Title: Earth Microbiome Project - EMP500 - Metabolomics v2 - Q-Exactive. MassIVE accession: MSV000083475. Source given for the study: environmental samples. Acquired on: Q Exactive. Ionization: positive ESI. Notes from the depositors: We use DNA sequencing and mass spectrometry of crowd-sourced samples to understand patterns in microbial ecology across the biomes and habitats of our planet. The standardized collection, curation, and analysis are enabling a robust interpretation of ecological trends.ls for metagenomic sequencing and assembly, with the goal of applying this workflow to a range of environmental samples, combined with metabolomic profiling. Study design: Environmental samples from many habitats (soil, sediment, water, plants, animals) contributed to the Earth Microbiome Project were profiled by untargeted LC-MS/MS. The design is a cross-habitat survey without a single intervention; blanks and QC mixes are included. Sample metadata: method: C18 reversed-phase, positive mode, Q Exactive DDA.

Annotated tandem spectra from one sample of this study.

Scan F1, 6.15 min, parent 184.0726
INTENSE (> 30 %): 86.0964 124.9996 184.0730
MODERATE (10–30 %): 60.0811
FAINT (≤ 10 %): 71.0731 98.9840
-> Composition C5H15NO4P+; not identified further.
Peak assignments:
  60.0811 C3H10N+
  86.0964 C5H12N+
  98.9840 H4O4P+
  124.9996 C2H6O4P+
  184.0730 C5H15NO4P+ precursor

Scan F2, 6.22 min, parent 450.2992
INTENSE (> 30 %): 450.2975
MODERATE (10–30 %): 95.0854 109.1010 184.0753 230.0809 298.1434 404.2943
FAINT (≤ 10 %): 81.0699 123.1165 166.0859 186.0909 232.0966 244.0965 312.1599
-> The ion is best explained as C29H40NO3+.
Peak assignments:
  81.0699 C6H9+
  95.0854 C7H11+
  109.1010 C8H13+
  166.0859 C9H12NO2+
  184.0753 C12H10NO+
  186.0909 C12H12NO+
  230.0809 C13H12NO3+
  232.0966 C13H14NO3+
  244.0965 C14H14NO3+
  298.1434 C18H20NO3+
  312.1599 C19H22NO3+
  404.2943 C28H38NO+
  450.2975 C29H40NO3+ precursor

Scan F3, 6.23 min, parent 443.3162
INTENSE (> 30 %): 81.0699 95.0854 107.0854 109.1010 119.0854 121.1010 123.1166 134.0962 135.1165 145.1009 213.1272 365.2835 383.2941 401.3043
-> Composition C28H43O4+; not identified further.
Peak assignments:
  81.0699 C6H9+
  95.0854 C7H11+
  107.0854 C8H11+
  109.1010 C8H13+
  119.0854 C9H11+
  145.1009 C11H13+
  213.1272 C15H17O+
  365.2835 C26H37O+
  383.2941 C26H39O2+
  401.3043 C26H41O3+

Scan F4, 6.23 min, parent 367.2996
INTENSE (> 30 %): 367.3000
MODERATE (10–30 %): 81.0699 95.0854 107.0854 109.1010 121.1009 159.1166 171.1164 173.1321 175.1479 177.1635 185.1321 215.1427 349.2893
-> Composition C26H39O+; not identified further.
Peak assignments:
  81.0699 C6H9+
  95.0854 C7H11+
  107.0854 C8H11+
  109.1010 C8H13+
  159.1166 C12H15+
  171.1164 C13H15+
  173.1321 C13H17+
  175.1479 C13H19+
  177.1635 C13H21+
  185.1321 C14H17+
  215.1427 C15H19O+
  349.2893 C26H37+
  367.3000 C26H39O+ precursor

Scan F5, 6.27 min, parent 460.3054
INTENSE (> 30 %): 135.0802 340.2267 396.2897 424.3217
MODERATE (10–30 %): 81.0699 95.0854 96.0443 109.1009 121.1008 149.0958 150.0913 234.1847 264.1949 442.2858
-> Composition C27H42NO5+; not identified further.
Peak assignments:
  81.0699 C6H9+
  95.0854 C7H11+
  96.0443 C5H6NO+
  109.1009 C8H13+
  135.0802 C9H11O+
  149.0958 C10H13O+
  150.0913 C9H12NO+
  234.1847 C15H24NO+
  264.1949 C16H26NO2+
  340.2267 C22H30NO2+
  396.2897 C26H38NO2+

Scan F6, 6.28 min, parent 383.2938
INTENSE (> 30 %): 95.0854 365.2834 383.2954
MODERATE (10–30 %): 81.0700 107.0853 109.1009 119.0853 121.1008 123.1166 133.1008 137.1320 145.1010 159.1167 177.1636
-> Composition C26H39O2+; not identified further.
Peak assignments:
  81.0700 C6H9+
  95.0854 C7H11+
  107.0853 C8H11+
  109.1009 C8H13+
  119.0853 C9H11+
  137.1320 C10H17+
  145.1010 C11H13+
  159.1167 C12H15+
  177.1636 C13H21+
  365.2834 C26H37O+
  383.2954 C26H39O2+ precursor

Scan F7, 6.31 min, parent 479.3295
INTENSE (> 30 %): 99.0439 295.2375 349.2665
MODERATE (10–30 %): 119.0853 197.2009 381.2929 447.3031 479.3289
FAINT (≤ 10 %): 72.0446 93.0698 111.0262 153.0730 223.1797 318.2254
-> Level 4: C27H46N2O3S | [M+H]+.
Peak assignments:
  72.0446 C3H6NO+
  99.0439 C5H7O2+
  111.0262 C6H7S+
  119.0853 C9H11+
  153.0730 C9H13S+
  197.2009 C12H25N2+
  223.1797 C13H23N2O+
  295.2375 C17H31N2O2+
  318.2254 C20H32NS+
  349.2665 C21H37N2S+
  381.2929 C22H41N2OS+
  447.3031 C26H43N2O2S+
  479.3289 C27H47N2O3S+ precursor

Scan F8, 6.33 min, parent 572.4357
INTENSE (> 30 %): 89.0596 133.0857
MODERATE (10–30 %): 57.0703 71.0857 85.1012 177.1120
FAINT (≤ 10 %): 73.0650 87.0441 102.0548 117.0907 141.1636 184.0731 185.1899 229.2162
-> Composition C28H62NO10+; not identified further.
Peak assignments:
  57.0703 C4H9+
  71.0857 C5H11+
  73.0650 C4H9O+
  85.1012 C6H13+
  87.0441 C4H7O2+
  89.0596 C4H9O2+
  117.0907 C6H13O2+
  177.1120 C8H17O4+
  229.2162 C14H29O2+

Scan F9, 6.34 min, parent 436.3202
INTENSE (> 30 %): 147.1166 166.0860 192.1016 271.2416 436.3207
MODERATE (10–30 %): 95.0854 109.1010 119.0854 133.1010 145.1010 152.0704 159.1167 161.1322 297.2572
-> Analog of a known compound (CC(C=CC1=C(C)CCCC1(C)C)=CC=CC(C)=CCNC(Cc1ccccc1)C(=O)O); mass difference +2.0157, +H2. Formula C29H41NO2, [M+H]+. The scaffold is a hypothesis.
Peak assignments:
  95.0854 C7H11+
  109.1010 C8H13+
  119.0854 C9H11+
  145.1010 C11H13+
  147.1166 C11H15+
  159.1167 C12H15+
  161.1322 C12H17+
  166.0860 C9H12NO2+
  271.2416 C20H31+
  436.3207 C29H42NO2+ precursor

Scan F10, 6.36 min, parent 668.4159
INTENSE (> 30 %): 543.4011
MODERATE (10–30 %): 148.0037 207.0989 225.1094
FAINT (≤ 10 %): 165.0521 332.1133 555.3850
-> No confident match or formula.

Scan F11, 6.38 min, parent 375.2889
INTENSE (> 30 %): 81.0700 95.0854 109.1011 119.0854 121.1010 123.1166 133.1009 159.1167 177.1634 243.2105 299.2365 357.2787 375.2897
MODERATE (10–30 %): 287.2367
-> Composition C24H39O3+; not identified further.
Peak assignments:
  81.0700 C6H9+
  95.0854 C7H11+
  109.1011 C8H13+
  119.0854 C9H11+
  159.1167 C12H15+
  177.1634 C13H21+
  243.2105 C18H27+
  287.2367 C20H31O+
  299.2365 C21H31O+
  357.2787 C24H37O2+
  375.2897 C24H39O3+ precursor

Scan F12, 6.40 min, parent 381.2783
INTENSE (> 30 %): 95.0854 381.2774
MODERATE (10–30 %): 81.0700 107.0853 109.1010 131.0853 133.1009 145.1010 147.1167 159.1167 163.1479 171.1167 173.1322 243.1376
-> Composition C26H37O2+; not identified further.
Peak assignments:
  81.0700 C6H9+
  95.0854 C7H11+
  107.0853 C8H11+
  109.1010 C8H13+
  131.0853 C10H11+
  145.1010 C11H13+
  147.1167 C11H15+
  159.1167 C12H15+
  163.1479 C12H19+
  171.1167 C13H15+
  173.1322 C13H17+
  243.1376 C16H19O2+
  381.2774 C26H37O2+ precursor

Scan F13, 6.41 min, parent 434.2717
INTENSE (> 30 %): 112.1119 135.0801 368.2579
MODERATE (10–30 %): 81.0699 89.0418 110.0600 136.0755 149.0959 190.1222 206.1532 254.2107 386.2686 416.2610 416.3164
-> Composition C25H40NO3S+; not identified further.
Peak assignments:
  81.0699 C6H9+
  89.0418 C4H9S+
  110.0600 C6H8NO+
  112.1119 C7H14N+
  135.0801 C9H11O+
  136.0755 C8H10NO+
  149.0959 C10H13O+
  190.1222 C12H16NO+
  206.1532 C13H20NO+
  254.2107 C15H28NO2+
  368.2579 C24H34NO2+
  386.2686 C24H36NO3+
  416.2610 C25H38NO2S+

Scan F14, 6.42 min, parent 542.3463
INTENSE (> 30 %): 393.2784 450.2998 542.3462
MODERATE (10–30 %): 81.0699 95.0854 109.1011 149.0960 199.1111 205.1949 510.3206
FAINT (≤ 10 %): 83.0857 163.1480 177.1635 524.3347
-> Ion formula probably C32H48NO6+.
Peak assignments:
  81.0699 C6H9+
  83.0857 C6H11+
  95.0854 C7H11+
  109.1011 C8H13+
  149.0960 C10H13O+
  163.1480 C12H19+
  177.1635 C13H21+
  199.1111 C14H15O+
  205.1949 C15H25+
  393.2784 C27H37O2+
  450.2998 C29H40NO3+
  510.3206 C31H44NO5+
  524.3347 C32H46NO5+
  542.3462 C32H48NO6+ precursor

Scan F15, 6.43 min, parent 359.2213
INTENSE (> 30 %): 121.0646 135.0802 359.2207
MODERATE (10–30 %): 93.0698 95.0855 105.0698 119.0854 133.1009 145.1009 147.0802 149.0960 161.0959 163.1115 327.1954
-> Composition C22H31O4+; not identified further.
Peak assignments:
  93.0698 C7H9+
  95.0855 C7H11+
  105.0698 C8H9+
  119.0854 C9H11+
  121.0646 C8H9O+
  135.0802 C9H11O+
  145.1009 C11H13+
  147.0802 C10H11O+
  149.0960 C10H13O+
  161.0959 C11H13O+
  163.1115 C11H15O+
  327.1954 C21H27O3+
  359.2207 C22H31O4+ precursor

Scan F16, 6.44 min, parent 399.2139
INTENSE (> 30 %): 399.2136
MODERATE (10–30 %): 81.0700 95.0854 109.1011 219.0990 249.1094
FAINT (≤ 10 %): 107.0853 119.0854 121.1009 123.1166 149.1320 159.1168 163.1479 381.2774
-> C22H32NaO5+; most likely C22H32O5 as [M+Na]+. No structure assigned.
Peak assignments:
  81.0700 C6H9+
  95.0854 C7H11+
  107.0853 C8H11+
  109.1011 C8H13+
  119.0854 C9H11+
  149.1320 C11H17+
  159.1168 C12H15+
  163.1479 C12H19+
  219.0990 C11H16NaO3+
  249.1094 C12H18NaO4+
  399.2136 C22H32NaO5+ precursor

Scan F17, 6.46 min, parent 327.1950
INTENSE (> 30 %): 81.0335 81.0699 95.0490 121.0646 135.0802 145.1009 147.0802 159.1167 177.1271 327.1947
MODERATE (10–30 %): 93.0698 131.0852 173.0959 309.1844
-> Composition C21H27O3+; not identified further. Possibly an in-source product of F15.
Peak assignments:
  81.0335 C5H5O+
  81.0699 C6H9+
  93.0698 C7H9+
  95.0490 C6H7O+
  121.0646 C8H9O+
  131.0852 C10H11+
  135.0802 C9H11O+
  145.1009 C11H13+
  147.0802 C10H11O+
  159.1167 C12H15+
  173.0959 C12H13O+
  177.1271 C12H17O+
  309.1844 C21H25O2+
  327.1947 C21H27O3+ precursor

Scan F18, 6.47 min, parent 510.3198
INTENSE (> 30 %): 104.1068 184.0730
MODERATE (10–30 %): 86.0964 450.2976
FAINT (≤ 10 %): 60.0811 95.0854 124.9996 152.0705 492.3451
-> Composition C24H49NO8P+; not identified further.
Peak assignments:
  60.0811 C3H10N+
  86.0964 C5H12N+
  104.1068 C5H14NO+
  124.9996 C2H6O4P+
  184.0730 C5H15NO4P+
  450.2976 C22H45NO6P+

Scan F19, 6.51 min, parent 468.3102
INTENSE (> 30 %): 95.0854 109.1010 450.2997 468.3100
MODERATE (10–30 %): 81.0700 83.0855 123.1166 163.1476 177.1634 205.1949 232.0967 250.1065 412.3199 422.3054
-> Composition C29H42NO4+; not identified further.
Peak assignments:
  81.0700 C6H9+
  83.0855 C6H11+
  95.0854 C7H11+
  109.1010 C8H13+
  163.1476 C12H19+
  177.1634 C13H21+
  205.1949 C15H25+
  232.0967 C13H14NO3+
  250.1065 C13H16NO4+
  412.3199 C27H42NO2+
  422.3054 C28H40NO2+
  450.2997 C29H40NO3+
  468.3100 C29H42NO4+ precursor

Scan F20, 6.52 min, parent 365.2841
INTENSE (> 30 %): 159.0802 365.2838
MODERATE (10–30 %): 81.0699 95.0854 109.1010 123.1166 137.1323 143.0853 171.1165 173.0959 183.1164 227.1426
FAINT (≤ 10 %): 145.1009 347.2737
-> Ion formula probably C26H37O+.
Peak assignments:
  81.0699 C6H9+
  95.0854 C7H11+
  109.1010 C8H13+
  137.1323 C10H17+
  143.0853 C11H11+
  145.1009 C11H13+
  159.0802 C11H11O+
  171.1165 C13H15+
  173.0959 C12H13O+
  183.1164 C14H15+
  227.1426 C16H19O+
  347.2737 C26H35+
  365.2838 C26H37O+ precursor

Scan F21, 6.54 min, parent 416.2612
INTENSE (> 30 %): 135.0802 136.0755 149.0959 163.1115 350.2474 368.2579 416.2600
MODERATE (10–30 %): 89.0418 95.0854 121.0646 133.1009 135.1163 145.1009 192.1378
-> Ion formula probably C25H38NO2S+.
Peak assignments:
  89.0418 C4H9S+
  95.0854 C7H11+
  121.0646 C8H9O+
  135.0802 C9H11O+
  136.0755 C8H10NO+
  145.1009 C11H13+
  149.0959 C10H13O+
  163.1115 C11H15O+
  192.1378 C12H18NO+
  350.2474 C24H32NO+
  368.2579 C24H34NO2+
  416.2600 C25H38NO2S+ precursor

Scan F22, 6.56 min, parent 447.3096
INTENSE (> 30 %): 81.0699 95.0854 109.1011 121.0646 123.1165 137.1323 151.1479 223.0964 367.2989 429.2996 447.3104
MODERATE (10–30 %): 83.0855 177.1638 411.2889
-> Composition C27H43O5+; not identified further.
Peak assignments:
  81.0699 C6H9+
  83.0855 C6H11+
  95.0854 C7H11+
  109.1011 C8H13+
  121.0646 C8H9O+
  137.1323 C10H17+
  151.1479 C11H19+
  177.1638 C13H21+
  223.0964 C12H15O4+
  367.2989 C26H39O+
  411.2889 C27H39O3+
  429.2996 C27H41O4+
  447.3104 C27H43O5+ precursor

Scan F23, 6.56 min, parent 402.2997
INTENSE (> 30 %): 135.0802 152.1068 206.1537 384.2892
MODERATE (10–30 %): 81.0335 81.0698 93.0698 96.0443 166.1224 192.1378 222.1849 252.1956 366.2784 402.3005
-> Composition C25H40NO3+; not identified further.
Peak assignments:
  81.0335 C5H5O+
  81.0698 C6H9+
  93.0698 C7H9+
  96.0443 C5H6NO+
  135.0802 C9H11O+
  152.1068 C9H14NO+
  166.1224 C10H16NO+
  192.1378 C12H18NO+
  206.1537 C13H20NO+
  222.1849 C14H24NO+
  252.1956 C15H26NO2+
  366.2784 C25H36NO+
  384.2892 C25H38NO2+
  402.3005 C25H40NO3+ precursor

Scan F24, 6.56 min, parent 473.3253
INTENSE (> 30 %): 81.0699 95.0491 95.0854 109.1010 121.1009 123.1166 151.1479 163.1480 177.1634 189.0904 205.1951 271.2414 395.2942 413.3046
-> Ion formula probably C29H45O5+.
Peak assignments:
  81.0699 C6H9+
  95.0491 C6H7O+
  95.0854 C7H11+
  109.1010 C8H13+
  151.1479 C11H19+
  163.1480 C12H19+
  177.1634 C13H21+
  189.0904 C12H13O2+
  205.1951 C15H25+
  271.2414 C20H31+
  395.2942 C27H39O2+
  413.3046 C27H41O3+

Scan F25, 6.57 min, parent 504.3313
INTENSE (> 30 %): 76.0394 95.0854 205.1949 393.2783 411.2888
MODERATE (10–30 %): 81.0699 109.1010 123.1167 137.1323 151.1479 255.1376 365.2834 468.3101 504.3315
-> Composition C29H46NO6+; not identified further.
Peak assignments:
  76.0394 C2H6NO2+
  81.0699 C6H9+
  95.0854 C7H11+
  109.1010 C8H13+
  137.1323 C10H17+
  151.1479 C11H19+
  205.1949 C15H25+
  255.1376 C17H19O2+
  365.2834 C26H37O+
  393.2783 C27H37O2+
  411.2888 C27H39O3+
  468.3101 C29H42NO4+
  504.3315 C29H46NO6+ precursor

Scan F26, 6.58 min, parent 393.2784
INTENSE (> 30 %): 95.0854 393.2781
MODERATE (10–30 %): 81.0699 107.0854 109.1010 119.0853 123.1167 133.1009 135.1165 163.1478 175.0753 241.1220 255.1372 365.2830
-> Composition C27H37O2+; not identified further.
Peak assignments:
  81.0699 C6H9+
  95.0854 C7H11+
  107.0854 C8H11+
  109.1010 C8H13+
  119.0853 C9H11+
  163.1478 C12H19+
  175.0753 C11H11O2+
  241.1220 C16H17O2+
  255.1372 C17H19O2+
  365.2830 C26H37O+
  393.2781 C27H37O2+ precursor

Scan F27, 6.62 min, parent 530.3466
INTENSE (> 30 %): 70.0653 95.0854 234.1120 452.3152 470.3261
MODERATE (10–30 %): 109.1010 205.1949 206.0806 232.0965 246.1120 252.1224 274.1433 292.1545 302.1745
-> C31H48NO6+; most likely C31H47NO6 as [M+H]+. No structure assigned.
Peak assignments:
  70.0653 C4H8N+
  95.0854 C7H11+
  109.1010 C8H13+
  205.1949 C15H25+
  206.0806 C11H12NO3+
  232.0965 C13H14NO3+
  234.1120 C13H16NO3+
  246.1120 C14H16NO3+
  252.1224 C13H18NO4+
  274.1433 C16H20NO3+
  292.1545 C16H22NO4+
  302.1745 C18H24NO3+
  452.3152 C29H42NO3+
  470.3261 C29H44NO4+

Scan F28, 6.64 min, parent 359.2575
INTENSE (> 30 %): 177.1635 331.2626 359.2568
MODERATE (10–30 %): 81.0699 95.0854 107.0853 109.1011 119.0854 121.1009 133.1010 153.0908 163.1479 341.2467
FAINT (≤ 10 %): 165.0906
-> Composition C23H35O3+; not identified further.
Peak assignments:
  81.0699 C6H9+
  95.0854 C7H11+
  107.0853 C8H11+
  109.1011 C8H13+
  119.0854 C9H11+
  153.0908 C9H13O2+
  163.1479 C12H19+
  165.0906 C10H13O2+
  177.1635 C13H21+
  331.2626 C22H35O2+
  341.2467 C23H33O2+
  359.2568 C23H35O3+ precursor

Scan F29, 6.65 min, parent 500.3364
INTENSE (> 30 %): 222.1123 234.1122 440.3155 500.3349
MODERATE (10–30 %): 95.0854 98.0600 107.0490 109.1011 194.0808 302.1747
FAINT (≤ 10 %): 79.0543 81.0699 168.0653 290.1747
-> Composition C30H46NO5+; not identified further.
Peak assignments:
  79.0543 C6H7+
  81.0699 C6H9+
  95.0854 C7H11+
  98.0600 C5H8NO+
  107.0490 C7H7O+
  109.1011 C8H13+
  168.0653 C8H10NO3+
  194.0808 C10H12NO3+
  222.1123 C12H16NO3+
  234.1122 C13H16NO3+
  290.1747 C17H24NO3+
  302.1747 C18H24NO3+
  440.3155 C28H42NO3+
  500.3349 C30H46NO5+ precursor

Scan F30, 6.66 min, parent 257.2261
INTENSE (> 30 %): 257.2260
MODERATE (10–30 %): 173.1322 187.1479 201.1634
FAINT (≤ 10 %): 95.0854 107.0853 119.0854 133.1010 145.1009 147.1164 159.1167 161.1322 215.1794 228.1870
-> Composition C19H29+; not identified further.
Peak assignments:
  95.0854 C7H11+
  107.0853 C8H11+
  119.0854 C9H11+
  145.1009 C11H13+
  147.1164 C11H15+
  159.1167 C12H15+
  161.1322 C12H17+
  173.1322 C13H17+
  187.1479 C14H19+
  201.1634 C15H21+
  215.1794 C16H23+
  228.1870 C17H24+•
  257.2260 C19H29+ precursor
